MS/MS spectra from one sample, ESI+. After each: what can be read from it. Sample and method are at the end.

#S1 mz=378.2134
- 195.1493 | 1000 "C11H19N2O+"
- 378.2140 | 808 "C18H28N5O4+ (precursor)"
- 223.1443 | 731 "C12H19N2O2+"
- 167.1544 | 684 "C10H19N2+"
- 168.0770 | 371 "C7H10N3O2+"
- 129.1023 | 279
- 281.1612 | 270 "C13H21N4O3+ (C5H7NO lost)"
- 293.1497 | 248 "C15H21N2O4+ (C3H7N3 lost)"
- 341.1704 | 225
- 156.0770 | 208 "C6H10N3O2+"
- 110.0713 | 172 "C5H8N3+"
- 124.0870 | 164 "C6H10N3+"
- 231.1342 | 128 "C10H19N2O4+"
- 342.1744 | 104
- 201.1233 | 102 "C9H17N2O3+"
- 294.1539 | 102
- 360.2053 | 101
- 175.1190 | 98 "C6H15N4O2+"
- 157.1336 | 90 "C8H17N2O+"
- 181.0971 | 88 "C9H13N2O2+"
- 247.1192 | 85 "C12H15N4O2+"
- 166.0534 | 83
-> Composition C18H28N5O4+; not identified further. Elutes at 36 s.

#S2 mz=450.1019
- 238.0936 | 1000 "C9H12N5O3+"
- 178.0724 | 291 "C7H8N5O+"
- 206.0674 | 108 "C8H8N5O2+"
- 239.0975 | 57
-> Composition C14H21N5O10P+; not identified further. Elutes at 36 s.

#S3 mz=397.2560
- 397.2562 | 1000 "C18H33N6O4+ (precursor)"
- 314.1824 | 208 "C13H24N5O4+ (C5H9N lost)"
- 175.1191 | 104 "C6H15N4O2+"
- 380.2291 | 85 "C18H30N5O4+ (NH3 lost)"
- 110.0714 | 67 "C5H8N3+"
- 195.1493 | 66 "C11H19N2O+"
- 223.1444 | 49 "C12H19N2O2+"
- 129.1023 | 46
- 156.0770 | 43 "C6H10N3O2+"
- 213.1236 | 36 "C10H17N2O3+"
- 136.0759 | 33 "C8H10NO+"
- 167.1544 | 29 "C10H19N2+"
- 223.1556 | 28 "C11H19N4O+"
- 379.2457 | 27 "C18H31N6O3+ (H2O lost)"
- 217.0825 | 24 "C9H9N6O+"
- 189.0871 | 23 "C7H13N2O4+"
- 187.1194 | 21 "C7H15N4O2+"
- 334.1374 | 20
- 182.0813 | 20 "C9H12NO3+"
- 120.0808 | 20 "C8H10N+"
- 251.1499 | 19 "C12H19N4O2+"
- 235.1556 | 19 "C12H19N4O+"
-> Likely formula C18H32N6O4 ([M+H]+, ion C18H33N6O4+). Elutes at 38 s.

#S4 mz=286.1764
- 173.0922 | 1000 "C7H13N2O3+"
- 169.1337 | 476 "C9H17N2O+"
- 116.0707 | 236 "C5H10NO2+"
- 197.1285 | 196 "C10H17N2O2+ (C3H7NO2 lost)"
- 286.1760 | 143 "C13H24N3O4+ (precursor)"
- 183.1129 | 122 "C9H15N2O2+"
- 143.1180 | 117 "C7H15N2O+"
- 187.1078 | 114 "C8H15N2O3+ (C5H9NO lost)"
- 183.1493 | 110 "C10H19N2O+"
- 244.9511 | 97
- 269.1860 | 95
- 211.1442 | 77 "C11H19N2O2+ (C2H5NO2 lost)"
- 189.1235 | 59 "C8H17N2O3+ (C5H7NO lost)"
- 174.0955 | 57
- 129.1023 | 42
- 173.1286 | 41 "C8H17N2O2+"
-> Likely formula C13H23N3O4 ([M+H]+, ion C13H24N3O4+). Elutes at 39 s.

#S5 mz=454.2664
- 215.1392 | 1000 "C10H19N2O3+"
- 454.2670 | 266 "C21H36N5O6+ (precursor)"
- 129.1023 | 149
- 240.1345 | 136 "C11H18N3O3+"
- 341.2187 | 84 "C16H29N4O4+"
- 325.1004 | 68
- 227.1392 | 66 "C11H19N2O3+"
- 183.1494 | 63 "C10H19N2O+"
- 211.1442 | 61 "C11H19N2O2+"
- 216.1430 | 57
- 156.0769 | 52 "C6H10N3O2+"
- 110.0715 | 50 "C5H8N3+"
- 260.0756 | 49
- 227.1028 | 47 "C10H15N2O4+"
-> Likely formula C21H35N5O6 ([M+H]+, ion C21H36N5O6+). Class: Polypeptides. Elutes at 39 s.
Candidates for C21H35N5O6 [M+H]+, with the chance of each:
CC(C)C(NC(=O)C1CCCN1C(=O)C(CCCCN)NC(=O)C1CCC(=O)N1)C(=O)O (in silico) (0.22)
not listed (0.78)

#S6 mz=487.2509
- 317.1458 | 1000 "C12H21N4O6+"
- 245.1134 | 677 "C10H17N2O5+"
- 147.0765 | 482 "C5H11N2O3+"
- 204.0980 | 175 "C7H14N3O4+"
- 129.1022 | 147
- 171.0765 | 132 "C7H11N2O3+"
- 318.1490 | 102
- 130.0500 | 88 "C5H8NO3+"
- 442.2774 | 87
- 442.3131 | 70
- 183.1494 | 68 "C10H19N2O+"
- 215.1395 | 66 "C10H19N2O3+"
- 175.1191 | 60 "C6H15N4O2+"
- 155.0816 | 58 "C7H11N2O2+"
- 227.1027 | 56 "C10H15N2O4+"
- 260.1970 | 55 "C12H26N3O3+"
- 301.1508 | 54 "C12H21N4O5+"
- 249.0982 | 51 "C11H13N4O3+"
- 143.1179 | 49 "C7H15N2O+"
- 147.1126 | 49 "C6H15N2O2+"
- 187.0714 | 47 "C7H11N2O4+"
- 243.1343 | 47 "C11H19N2O4+"
-> Likely formula C20H34N6O8 ([M+H]+, ion C20H35N6O8+). Elutes at 40 s.

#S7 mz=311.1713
- 156.0769 | 1000 "C6H10N3O2+"
- 110.0713 | 278 "C5H8N3+"
- 215.1392 | 206 "C10H19N2O3+ (C4H4N2O lost)"
- 169.1336 | 159 "C9H17N2O+"
- 311.1717 | 141 "C14H23N4O4+ (precursor)"
- 197.1285 | 123 "C10H17N2O2+"
- 120.0808 | 122 "C8H10N+"
- 128.1070 | 79 "C7H14NO+"
- 213.1235 | 58 "C10H17N2O3+ (C4H6N2O lost)"
- 293.1610 | 55 "C14H21N4O3+ (H2O lost)"
-> Likely formula C14H22N4O4 ([M+H]+, ion C14H23N4O4+). Elutes at 40 s.

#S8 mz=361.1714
- 185.1649 | 1000 "C10H21N2O+"
- 230.0772 | 662 "C8H12N3O5+"
- 298.1398 | 405 "C13H20N3O5+ (CH5NO2 lost)"
- 280.1293 | 361 "C13H18N3O4+ (CH7NO3 lost)"
- 185.0557 | 258 "C7H9N2O4+"
- 213.1598 | 235 "C11H21N2O2+"
- 157.0609 | 227 "C6H9N2O3+"
- 180.1020 | 211 "C10H14NO2+"
- 212.0666 | 205 "C8H10N3O4+"
- 186.1683 | 194
- 115.0503 | 191 "C4H7N2O2+"
- 361.1750 | 185 "C14H25N4O7+ (precursor)"
- 137.0597 | 177 "C8H9O2+"
- 148.0605 | 171 "C5H10NO4+"
- 183.1129 | 163 "C9H15N2O2+"
- 326.1345 | 151 "C14H20N3O6+ (H2O + NH3 lost)"
- 129.1023 | 138
- 184.0716 | 131 "C7H10N3O3+"
- 247.1291 | 124 "C10H19N2O5+"
- 202.0822 | 110 "C7H12N3O4+"
- 229.1182 | 95 "C10H17N2O4+"
- 187.1441 | 89 "C9H19N2O2+"
-> Likely formula C14H24N4O7 ([M+H]+, ion C14H25N4O7+). Elutes at 41 s.

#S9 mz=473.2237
- 227.1028 | 1000 "C10H15N2O4+"
- 199.1078 | 638 "C9H15N2O3+"
- 229.1185 | 442 "C10H17N2O4+"
- 356.1455 | 386 "C15H22N3O7+"
- 245.1135 | 265 "C10H17N2O5+"
- 129.1023 | 212
- 118.0863 | 183 "C5H12NO2+"
- 183.1130 | 140 "C9H15N2O2+"
- 473.2225 | 138 "C20H33N4O9+ (precursor)"
- 215.1391 | 112 "C10H19N2O3+"
- 247.1292 | 104 "C10H19N2O5+"
- 259.0927 | 96 "C10H15N2O6+"
- 358.1616 | 94 "C15H24N3O7+"
- 213.0873 | 94 "C9H13N2O4+"
- 147.1129 | 83 "C6H15N2O2+"
- 241.0819 | 83 "C10H13N2O5+"
- 183.1493 | 79 "C10H19N2O+"
- 228.1065 | 70
- 229.1548 | 64 "C11H21N2O3+"
- 147.0764 | 63 "C5H11N2O3+"
- 247.1111 | 63 "C18H15O+"
- 374.1563 | 57 "C15H24N3O8+ (C5H9NO lost)"
-> Likely formula C20H32N4O9 ([M+H]+, ion C20H33N4O9+). Elutes at 42 s.

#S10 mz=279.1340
- 279.1342 | 1000 "C14H19N2O4+ (precursor)"
- 136.0758 | 250 "C8H10NO+"
- 116.0707 | 227 "C5H10NO2+"
- 233.1286 | 120 "C13H17N2O2+ (CH2O2 lost)"
- 182.0812 | 95 "C9H12NO3+ (C5H7NO lost)"
- 237.1210 | 83
- 215.1395 | 55
- 129.1023 | 54
- 261.1238 | 49 "C14H17N2O3+ (H2O lost)"
- 261.0874 | 36
- 261.1501 | 35
- 165.0547 | 34 "C9H9O3+"
- 120.0809 | 33 "C8H10N+"
- 162.0915 | 25 "C10H12NO+"
- 164.9846 | 25
- 175.0866 | 25 "C10H11N2O+"
- 149.0234 | 25 "C8H5O3+"
- 110.0714 | 23
- 219.0763 | 22 "C11H11N2O3+ (C3H8O lost)"
- 208.0969 | 21 "C11H14NO3+ (C3H5NO lost)"
- 175.1193 | 20
- 226.1552 | 19
-> Composition C14H19N2O4+; not identified further. Class: Carboxylic acids and derivatives. Elutes at 44 s.

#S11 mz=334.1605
- 243.1341 | 1000 "C11H19N2O4+ (C2H5NO3 lost)"
- 203.0663 | 889 "C7H11N2O5+"
- 175.0715 | 789 "C6H11N2O4+"
- 132.1020 | 598 "C6H14NO2+"
- 157.0609 | 515 "C6H9N2O3+"
- 247.1290 | 354 "C10H19N2O5+ (C3H5NO2 lost)"
- 129.0659 | 316 "C5H9N2O2+"
- 270.1449 | 264 "C12H20N3O4+ (CH2O2 + H2O lost)"
- 130.0499 | 261 "C5H8NO3+"
- 197.1285 | 239 "C10H17N2O2+"
- 156.0770 | 232 "C6H10N3O2+"
- 201.1234 | 225 "C9H17N2O3+"
- 219.1341 | 212 "C9H19N2O4+"
- 316.1501 | 162 "C13H22N3O6+ (H2O lost)"
- 187.1443 | 157 "C9H19N2O2+"
- 271.0452 | 140
- 237.1212 | 128
- 185.0558 | 111 "C7H9N2O4+"
- 201.1024 | 110 "C12H13N2O+"
- 184.0717 | 104 "C7H10N3O3+"
- 173.1284 | 102 "C8H17N2O2+"
- 213.0031 | 100
-> Likely formula C13H23N3O7 ([M+H]+, ion C13H24N3O7+). Elutes at 47 s.

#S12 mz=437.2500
- 227.1141 | 1000 "C9H15N4O3+"
- 110.0714 | 420 "C5H8N3+"
- 355.1138 | 377
- 209.1034 | 268 "C9H13N4O2+"
- 324.1671 | 217 "C14H22N5O4+"
- 127.0867 | 181 "C6H11N2O+"
- 319.0924 | 155
- 373.1244 | 132
- 263.1240 | 131
- 156.0770 | 127 "C6H10N3O2+"
- 245.1134 | 121 "C10H17N2O5+"
- 183.1493 | 115 "C10H19N2O+"
- 235.1190 | 102 "C11H15N4O2+"
- 437.2502 | 100 "C20H33N6O5+ (precursor)"
- 330.1928 | 86 "C17H24N5O2+"
- 199.1077 | 80 "C9H15N2O3+"
- 283.1291 | 74 "C13H19N2O5+"
- 309.1082 | 72
- 348.2036 | 71 "C17H26N5O3+ (C3H7NO2 lost)"
- 155.0817 | 69 "C7H11N2O2+"
- 228.1182 | 67
- 211.1443 | 60 "C11H19N2O2+"
-> Likely formula C20H32N6O5 ([M+H]+, ion C20H33N6O5+). Class: Polypeptides. Elutes at 48 s.

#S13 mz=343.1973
- 155.0816 | 1000 "C7H11N2O2+"
- 127.0867 | 615 "C6H11N2O+"
- 231.0977 | 354 "C9H15N2O5+"
- 227.1028 | 247 "C10H15N2O4+"
- 197.0922 | 242 "C9H13N2O3+"
- 199.1078 | 181 "C9H15N2O3+"
- 268.1659 | 155 "C13H22N3O3+ (C2H5NO2 lost)"
- 240.1709 | 145 "C12H22N3O2+"
- 183.1493 | 139 "C10H19N2O+"
- 247.1113 | 116
- 229.1186 | 110 "C10H17N2O4+"
- 222.9724 | 90
- 211.1442 | 79 "C11H19N2O2+"
- 129.1023 | 78
- 148.0605 | 76 "C5H10NO4+"
- 256.9331 | 68
- 102.0551 | 67 "C4H8NO2+"
- 189.1234 | 66 "C8H17N2O3+"
- 343.1976 | 66 "C15H27N4O5+ (precursor)"
- 286.1765 | 52 "C13H24N3O4+ (C2H3NO lost)"
- 183.1130 | 42 "C9H15N2O2+"
- 169.1337 | 40 "C9H17N2O+"
-> Likely formula C15H26N4O5 ([M+H]+, ion C15H27N4O5+). Elutes at 50 s.

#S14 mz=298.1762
- 167.1544 | 1000 "C10H19N2+"
- 195.1492 | 722 "C11H19N2O+"
- 201.1234 | 614 "C9H17N2O3+ (C5H7NO lost)"
- 223.1443 | 593 "C12H19N2O2+ (C2H5NO2 lost)"
- 298.1760 | 480 "C14H24N3O4+ (precursor)"
- 254.1498 | 106 "C12H20N3O3+ (C2H4O lost)"
- 173.1285 | 87 "C8H17N2O2+"
- 116.0707 | 68 "C5H10NO2+"
- 211.1443 | 60 "C11H19N2O2+ (C3H5NO2 lost)"
- 168.1578 | 53
- 129.1024 | 52
- 110.0712 | 51 "C5H8N3+"
- 226.1547 | 48 "C11H20N3O2+ (C3H4O2 lost)"
- 156.0767 | 47 "C6H10N3O2+"
- 155.1178 | 46 "C8H15N2O+"
- 224.1475 | 45
- 196.1526 | 43
-> Ion formula probably C14H24N3O4+. Elutes at 51 s.

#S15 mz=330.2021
- 217.1185 | 1000 "C9H17N2O4+"
- 183.1493 | 130 "C10H19N2O+"
- 211.1442 | 121 "C11H19N2O2+"
- 330.2015 | 105 "C15H28N3O5+ (precursor)"
- 199.1078 | 97 "C9H15N2O3+"
- 120.0656 | 72 "C4H10NO3+"
- 116.0707 | 57 "C5H10NO2+"
- 218.1223 | 47
-> Likely formula C15H27N3O5 ([M+H]+, ion C15H28N3O5+). Elutes at 51 s.
Candidates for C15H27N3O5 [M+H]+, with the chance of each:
Ile-Pro-Thr, CCC(C)C(N)C(=O)N1CCCC1C(=O)NC(C(=O)O)C(C)O (0.30)
Leu-Pro-Thr, CC(C)CC(N)C(=O)N1CCCC1C(=O)NC(C(=O)O)C(C)O (0.17)
not listed (0.53)

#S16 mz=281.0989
- 264.0725 | 1000 "C10H18NO3S2+ (NH3 lost)"
- 170.0813 | 432 "C8H12NO3+"
- 104.0529 | 256 "C4H10NS+"
- 222.0619 | 212 "C8H16NO2S2+ (C2H5NO lost)"
- 216.0692 | 147 "C9H14NO3S+ (CH7NS lost)"
- 170.0636 | 138 "C8H12NOS+"
- 150.0585 | 129 "C5H12NO2S+"
- 115.0213 | 115 "C5H7OS+"
- 137.0598 | 107 "C8H9O2+"
- 132.0479 | 106 "C5H10NOS+"
- 281.0989 | 96 "C10H21N2O3S2+ (precursor)"
- 133.0319 | 76 "C5H9O2S+"
- 120.0809 | 69 "C8H10N+"
- 265.0761 | 64
- 144.0656 | 58 "C6H10NO3+"
- 218.0669 | 55 "C9H16NOS2+ (CH5NO2 lost)"
- 200.0707 | 46
-> Likely formula C10H20N2O3S2 ([M+H]+, ion C10H21N2O3S2+). Elutes at 54 s.

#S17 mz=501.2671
- 373.2085 | 1000 "C16H29N4O6+"
- 284.1607 | 642 "C13H22N3O4+"
- 171.0766 | 589 "C7H11N2O3+"
- 256.1659 | 219 "C12H22N3O3+"
- 384.2245 | 216 "C17H30N5O5+"
- 188.1030 | 177 "C7H14N3O3+"
- 203.1392 | 164 "C9H19N2O3+"
- 299.1352 | 152 "C12H19N4O5+"
- 129.1024 | 134
- 374.2115 | 126
- 412.2196 | 120 "C18H30N5O6+ (C3H7NO2 lost)"
- 501.2695 | 100 "C21H37N6O8+ (precursor)"
- 456.2924 | 63
- 197.1284 | 54 "C10H17N2O2+"
- 143.0817 | 54 "C6H11N2O2+"
- 171.1130 | 53 "C8H15N2O2+"
- 147.1128 | 52 "C6H15N2O2+"
- 285.1638 | 51
- 155.0815 | 49 "C7H11N2O2+"
- 241.1186 | 48 "C11H17N2O4+"
- 327.2032 | 46 "C15H27N4O4+"
- 355.1982 | 46 "C16H27N4O5+"
-> Likely formula C21H36N6O8 ([M+H]+, ion C21H37N6O8+). Elutes at 57 s.

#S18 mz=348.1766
- 217.0821 | 1000 "C8H13N2O5+"
- 189.0871 | 814 "C7H13N2O4+"
- 171.0765 | 776 "C7H11N2O3+"
- 257.1497 | 748 "C12H21N2O4+ (C2H5NO3 lost)"
- 247.1290 | 705 "C10H19N2O5+"
- 136.0619 | 653
- 132.1021 | 326 "C6H14NO2+"
- 201.1235 | 267 "C9H17N2O3+"
- 199.0714 | 202 "C8H11N2O4+"
- 330.1654 | 177 "C14H24N3O6+ (H2O lost)"
- 144.0656 | 151 "C6H10NO3+"
- 129.1023 | 135
- 284.1607 | 130 "C13H22N3O4+ (CH2O2 + H2O lost)"
- 143.0816 | 127 "C6H11N2O2+"
- 120.0808 | 109 "C8H10N+"
- 211.1441 | 104 "C11H19N2O2+"
- 173.1287 | 98 "C8H17N2O2+"
- 285.0753 | 94
- 129.0659 | 88 "C5H9N2O2+"
- 175.1190 | 87
- 141.1022 | 81 "C7H13N2O+"
- 130.0499 | 77 "C5H8NO3+"
-> Likely formula C14H25N3O7 ([M+H]+, ion C14H26N3O7+). Elutes at 58 s.

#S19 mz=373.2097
- 157.0973 | 1000 "C7H13N2O2+"
- 185.0922 | 782 "C8H13N2O3+"
- 129.1023 | 689
- 155.0816 | 542 "C7H11N2O2+"
- 203.1027 | 503 "C8H15N2O4+"
- 310.1586 | 477
- 201.1233 | 427 "C9H17N2O3+"
- 242.1135 | 384 "C10H16N3O4+"
- 373.2104 | 372 "C16H29N4O6+ (precursor)"
- 286.1762 | 368 "C13H24N3O4+ (C3H5NO2 lost)"
- 141.1024 | 328 "C7H13N2O+"
- 147.1129 | 315 "C6H15N2O2+"
- 132.1019 | 254 "C6H14NO2+"
- 171.1130 | 254 "C8H15N2O2+"
- 189.1237 | 253 "C8H17N2O3+"
- 355.1984 | 245 "C16H27N4O5+ (H2O lost)"
- 171.0766 | 243 "C7H11N2O3+"
- 246.1817 | 241 "C11H24N3O3+"
- 211.1443 | 237 "C11H19N2O2+"
- 202.0864 | 234 "C12H12NO2+"
- 116.0707 | 223 "C5H10NO2+"
- 298.1765 | 219 "C14H24N3O4+ (C2H5NO2 lost)"
-> Likely formula C16H28N4O6 ([M+H]+, ion C16H29N4O6+). Elutes at 59 s.

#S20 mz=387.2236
- 187.1078 | 1000 "C8H15N2O3+"
- 155.0816 | 343 "C7H11N2O2+"
- 343.2343 | 332 "C16H31N4O4+ (CO2 lost)"
- 387.2264 | 289 "C17H31N4O6+ (precursor)"
- 155.1180 | 234 "C8H15N2O+"
- 326.2078 | 208 "C16H28N3O4+ (CH3NO2 lost)"
- 185.0922 | 178 "C8H13N2O3+"
- 274.1395 | 173 "C11H20N3O5+"
- 173.1285 | 163 "C8H17N2O2+"
- 201.1233 | 133 "C9H17N2O3+"
- 217.1186 | 132 "C9H17N2O4+"
- 129.1021 | 131
- 199.1081 | 119 "C9H15N2O3+"
- 268.1658 | 115 "C13H22N3O3+"
- 157.0974 | 112 "C7H13N2O2+"
- 171.1131 | 105 "C8H15N2O2+"
- 215.1391 | 105 "C10H19N2O3+"
- 141.1026 | 97 "C7H13N2O+"
- 171.0767 | 95 "C7H11N2O3+"
- 189.1231 | 92 "C8H17N2O3+"
- 116.0706 | 90 "C5H10NO2+"
- 169.0972 | 89 "C8H13N2O2+"
-> Likely formula C17H30N4O6 ([M+H]+, ion C17H31N4O6+). Elutes at 64 s.

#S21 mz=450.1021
- 238.0936 | 1000 "C9H12N5O3+"
- 178.0724 | 276 "C7H8N5O+"
- 206.0674 | 102 "C8H8N5O2+"
- 239.0978 | 55
-> Composition C14H21N5O10P+; not identified further. Class: Purine nucleotides. Elutes at 65 s.

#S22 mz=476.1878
- 138.0550 | 1000 "C7H8NO2+"
- 148.0605 | 920 "C5H10NO4+"
- 301.1395 | 918 "C13H21N2O6+"
- 168.0656 | 450 "C8H10NO3+"
- 186.0762 | 344 "C8H12NO4+"
- 144.0656 | 267 "C6H10NO3+"
- 329.1346 | 230 "C14H21N2O7+"
- 244.0928 | 181
- 130.0497 | 124 "C5H8NO3+"
- 133.0607 | 118
- 116.0706 | 106 "C5H10NO2+"
- 126.0550 | 95 "C6H8NO2+"
- 233.1498 | 88
- 102.0549 | 84 "C4H8NO2+"
- 302.1430 | 76
- 286.1757 | 75
- 215.1393 | 71
- 291.1187 | 68
- 199.1808 | 67
- 258.0966 | 66 "C11H16NO6+"
- 129.1025 | 49
- 129.0660 | 49
-> Tentative: (anNAM)-Ae (C19H29N3O11, [M+H]+), CC(=O)NC1C2OCC(O2)C(O)C1OC(C)C(=O)NC(C)C(=O)NC(CCC(=O)O)C(=O)O, or a close isomer. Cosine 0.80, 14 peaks. Elutes at 74 s.

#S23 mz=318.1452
- 158.0966 | 1000 "C11H12N+"
- 185.1074 | 166 "C12H13N2+"
- 301.1184 | 143 "C16H17N2O4+ (NH3 lost)"
- 318.1448 | 89 "C16H20N3O4+ (precursor)"
- 196.0758 | 75 "C13H10NO+"
- 184.0757 | 72 "C12H10NO+"
- 168.0809 | 66 "C12H10N+"
- 159.0999 | 65
- 170.0965 | 64 "C12H12N+"
- 143.0452 | 51 "C5H7N2O3+"
- 159.0767 | 45 "C6H11N2O3+"
- 161.0558 | 45 "C5H9N2O4+"
- 144.0808 | 44 "C10H10N+"
- 275.1028 | 43 "C14H15N2O4+ (C2H5N lost)"
- 120.0808 | 40 "C8H10N+"
-> Likely formula C16H19N3O4 ([M+H]+, ion C16H20N3O4+). Elutes at 75 s.
Candidates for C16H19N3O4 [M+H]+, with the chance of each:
CC1NC(C(=O)NC(CO)C(=O)O)Cc2c1[nH]c1ccccc21 (in silico) (0.14)
not listed (0.86)

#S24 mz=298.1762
- 167.1544 | 1000 "C10H19N2+"
- 195.1493 | 864 "C11H19N2O+"
- 298.1763 | 721 "C14H24N3O4+ (precursor)"
- 223.1443 | 719 "C12H19N2O2+ (C2H5NO2 lost)"
- 201.1234 | 349 "C9H17N2O3+ (C5H7NO lost)"
- 196.1527 | 68
- 168.1577 | 64
- 224.1478 | 56
- 211.1442 | 40 "C11H19N2O2+ (C3H5NO2 lost)"
-> Ion formula probably C14H24N3O4+. Elutes at 85 s.

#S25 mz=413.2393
- 413.2392 | 1000 "C19H33N4O6+ (precursor)"
- 316.1869 | 618 "C14H26N3O5+ (C5H7NO lost)"
- 199.1078 | 293 "C9H15N2O3+"
- 219.1341 | 231 "C9H19N2O4+"
- 314.1712 | 217 "C14H24N3O5+ (C5H9NO lost)"
- 195.1129 | 116 "C10H15N2O2+"
- 126.0550 | 115 "C6H8NO2+"
- 296.1605 | 94 "C14H22N3O4+"
- 213.1235 | 87 "C10H17N2O3+"
- 395.2289 | 86 "C19H31N4O5+ (H2O lost)"
- 214.1270 | 75
- 201.1235 | 74 "C9H17N2O3+"
- 298.1763 | 73 "C14H24N3O4+"
- 317.1905 | 70
- 171.1129 | 69 "C8H15N2O2+"
- 167.1181 | 43 "C9H15N2O+"
- 211.1440 | 37 "C11H19N2O2+"
- 217.1185 | 36 "C9H17N2O4+"
- 173.1286 | 33 "C8H17N2O2+"
- 355.7011 | 30
- 171.0766 | 28 "C7H11N2O3+"
- 116.0707 | 27 "C5H10NO2+"
-> Likely formula C19H32N4O6 ([M+H]+, ion C19H33N4O6+). Elutes at 86 s.
Candidates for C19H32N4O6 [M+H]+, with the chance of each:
CC(C)C(NC(=O)C(NC(=O)C1CCCN1C(=O)C1CCCN1)C(C)O)C(=O)O (in silico) (0.20)
not listed (0.80)

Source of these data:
Organism or sample type: Pseudomonas sp. OV184
Acquired on: Q Exactive
Study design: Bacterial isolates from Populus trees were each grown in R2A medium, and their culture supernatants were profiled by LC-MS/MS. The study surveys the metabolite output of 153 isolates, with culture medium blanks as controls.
Sample: extract: methanol-water (1:1); medium: R2A; material: culture supernatant; strain: Pseudomonas sp. OV184; method: C18 reverse phase, positive mode, Q Exactive
Dataset: Populus trees 153 microbial isolates
MassIVE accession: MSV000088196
